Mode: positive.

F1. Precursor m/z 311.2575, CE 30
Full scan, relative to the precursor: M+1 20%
311.2572[100] <precursor>
69.0698[50] <C5H9+>
83.0853[35] <C6H11+>
121.1010[31] <C9H13+>
81.0696[30] <C6H9+>
92.0107[28]
95.0850[27] <C7H11+>
97.1010[24] <C7H13+>
67.0540[21] <C5H7+>
57.0336[17] <C3H5O+>
The ion is C19H35O3+. Class: Glycerolipids. (p = 1.00). Retention time: 1256 s.

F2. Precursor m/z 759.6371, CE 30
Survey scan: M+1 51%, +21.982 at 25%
184.0729[100] <C5H15NO4P+>
86.0963[7] <C5H12N+>
Likely formula C43H87N2O6P ([M+H]+, ion C43H88N2O6P+). Class: Sphingolipids. (p = 0.99). Retention time: 1257 s.

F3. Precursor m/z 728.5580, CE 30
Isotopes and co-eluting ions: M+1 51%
337.2726[100] <C21H37O3+>
365.3034[69] <C23H41O3+>
81.0696[55] <C6H9+>
95.0851[48] <C7H11+>
69.0696[30] <C5H9+>
92.0084[30]
109.1006[27] <C8H13+>
83.0856[25] <C6H11+>
97.1010[24] <C7H13+>
294.3138[23] <C20H40N+>
The ion is C41H79NO7P+. Class: Glycerophospholipids. (p = 0.99). Retention time: 1257 s.

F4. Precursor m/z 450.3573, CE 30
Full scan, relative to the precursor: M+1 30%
60.0808[100] <C3H10N+>
149.0230[7] <C8H5O3+>
The ion is C27H48NO4+. (p = 0.97). Retention time: 1258 s.

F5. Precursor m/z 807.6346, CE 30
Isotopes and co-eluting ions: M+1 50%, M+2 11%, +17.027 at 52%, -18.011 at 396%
624.5669[100] <C40H75NNaO2+>
92.0112[44] <C3H3NNaO+>
146.9811[39] <C2H5NaO4P+>
86.0963[35] <C5H12N+>
748.5550[24]
184.0730[16]
371.7640[15]
577.8328[14]
451.1031[14]
499.7775[13]
[M+Na]+ of SM 40:2;O2, C45H89N2O6P. (p = 0.94). Retention time: 1259 s.

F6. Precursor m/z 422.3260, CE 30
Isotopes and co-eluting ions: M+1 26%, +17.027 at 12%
149.0229[100] <C8H5O3+>
71.0854[13] <C5H11+>
57.0701[12] <C4H9+>
167.0337[12] <C8H7O4+>
102.1277[5]
101.8842[5]
181.1067[4]
Likely formula C25H40O4 ([M+NH4]+, ion C25H44NO4+). Class: Benzene and substituted derivatives. (p = 0.93). Retention time: 1259 s.

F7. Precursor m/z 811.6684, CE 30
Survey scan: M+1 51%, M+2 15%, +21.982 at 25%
184.0729[100] <C5H15NO4P+>
86.0963[7] <C5H12N+>
sphingomyelin; SM 42:3;O2; C47H91N2O6P; [M+H]+. Sum composition; the individual chains are not resolved. Retention time: 1259 s.

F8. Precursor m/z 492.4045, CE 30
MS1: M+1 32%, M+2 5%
102.1276[100]
85.1011[7] <C6H13+>
Ion formula probably C30H54NO4+. (p = 0.81). Retention time: 1259 s.

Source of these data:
Species: Mus musculus
Mass spectrometer: Thermo Q Exactive Orbitrap
Preparation in this study: Modified Folch extraction (methanol/chloroform/water 5:5:2) with internal standards; UHPLC on Accucore C30 column, Q Exactive Orbitrap, positive mode, full MS 200-2000 m/z with data-dependent MS2.
Run details: material: differentiated adipocytes (cultured cells); cobalamin: 500 nM; time: 96 h; strain: 3T3-L1; dose: 100 uM; genotype: Bckdha knockout; treatment: iso-FA 16:0[D7] tracer
Data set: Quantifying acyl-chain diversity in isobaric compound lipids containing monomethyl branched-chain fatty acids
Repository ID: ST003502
